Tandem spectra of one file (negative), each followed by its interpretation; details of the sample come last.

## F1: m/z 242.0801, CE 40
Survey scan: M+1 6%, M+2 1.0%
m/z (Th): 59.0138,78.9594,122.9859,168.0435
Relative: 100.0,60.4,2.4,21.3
assignment: C2H3O2-,O3P-,-,C4H11NO4P- (C3H6O2 lost)
Result: Composition C7H17NO6P-; not identified further. It comes off at 13.8 min.

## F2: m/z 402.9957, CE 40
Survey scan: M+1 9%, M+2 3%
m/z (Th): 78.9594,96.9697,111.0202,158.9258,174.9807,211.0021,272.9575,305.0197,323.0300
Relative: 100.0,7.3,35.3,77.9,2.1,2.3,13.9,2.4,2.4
assignment: O3P- metaphosphate,H2O4P- dihydrogen phosphate,C4H3N2O2- (*n1ccc(O)nc1=O),-,C5H4O5P-,C5H8O7P-,C5H7O9P2-,C9H10N2O8P- (*P(=O)(O)OCC1OC(n2ccc(O)nc2=O)C(O)C1O),C9H12N2O9P- (*OP(=O)(O)OCC1OC(n2ccc(O)nc2=O)C(O)C1O)
Result: [M-H]- of Uridine 5'-diphosphate (C9H14N2O12P2); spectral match. C1(COP(=O)(O)OP(=O)(O)O)OC(n2ccc(O)nc2=O)C(O)C1O. It comes off at 15.4 min.

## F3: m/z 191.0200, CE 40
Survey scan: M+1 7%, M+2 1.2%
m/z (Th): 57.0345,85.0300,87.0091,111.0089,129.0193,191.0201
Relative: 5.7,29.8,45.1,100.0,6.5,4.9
assignment: C3H5O-,C4H5O2-,C3H3O3-,C5H3O3- (CH4O4 lost),C5H5O4- (CH2O3 lost),precursor
Result: Neutral formula C6H8O7 ([M-H]-); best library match Citric acid, SMILES O=C(O)CC(O)(CC(=O)O)C(=O)O. Regioisomers cannot be ruled out by MS2. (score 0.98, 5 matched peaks). It comes off at 13.8 min.

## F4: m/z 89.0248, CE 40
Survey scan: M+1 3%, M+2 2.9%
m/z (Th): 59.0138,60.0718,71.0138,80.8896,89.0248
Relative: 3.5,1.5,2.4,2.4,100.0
assignment: C2H3O2- (CH2O lost),-,C3H3O2- (H2O lost),-,precursor
Result: Likely formula C3H6O3 ([M-H]-, ion C3H5O3-). It comes off at 16.2 min.
Chance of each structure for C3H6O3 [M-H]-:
  Glyceraldehyde, O=CC(O)CO, p=0.17
  3-hydroxypropionic acid, O=C(O)CCO, p=0.08
  Lactic acid, CC(O)C(=O)O, p=0.05
  3-(hydroxymethyl)oxiran-2-ol, OCC1OC1O, p=0.04
  something else, p=0.66

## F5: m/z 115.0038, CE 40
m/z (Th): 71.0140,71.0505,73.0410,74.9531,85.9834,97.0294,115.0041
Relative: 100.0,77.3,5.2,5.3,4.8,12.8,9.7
assignment: C3H3O2- (CO2 lost),-,-,-,-,-,precursor
Result: Likely formula C4H4O4 ([M-H]-, ion C4H3O4-). It comes off at 14.6 min.
Chance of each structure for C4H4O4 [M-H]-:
  Fumaric acid, O=C(O)C=CC(=O)O, p=0.10
  3-hydroxy-4-oxobut-2-enoic acid, O=CC(O)=CC(=O)O, p=0.05
  O=CC=C(O)C(=O)O (in silico), p=0.05
  something else, p=0.80

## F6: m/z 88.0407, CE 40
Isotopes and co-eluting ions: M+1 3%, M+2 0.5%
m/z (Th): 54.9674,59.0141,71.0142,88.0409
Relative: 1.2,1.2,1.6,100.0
assignment: -,C2H3O2- (CH3N lost),C3H3O2- (NH3 lost),precursor
Result: Likely formula C3H7NO2 ([M-H]-, ion C3H6NO2-). It comes off at 14.3 min.
Chance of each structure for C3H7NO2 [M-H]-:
  beta-Alanine, NCCC(=O)O, p=0.11
  something else, p=0.89

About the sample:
Source: Mus musculus
MS platform: Thermo Q Exactive Plus Orbitrap
Study design: Bone marrow-derived macrophages from wild-type and ApoE-knockout mice were profiled by HILIC LC-MS metabolomics to test how ApoE affects mitochondrial and central carbon metabolism. Wild-type cells were also stimulated with IL-4.
Time: 16 hours
Material: bone marrow-derived macrophages
Genotype: wild type
Dose: 20 ng/mL
Treatment: IL-4
Dataset: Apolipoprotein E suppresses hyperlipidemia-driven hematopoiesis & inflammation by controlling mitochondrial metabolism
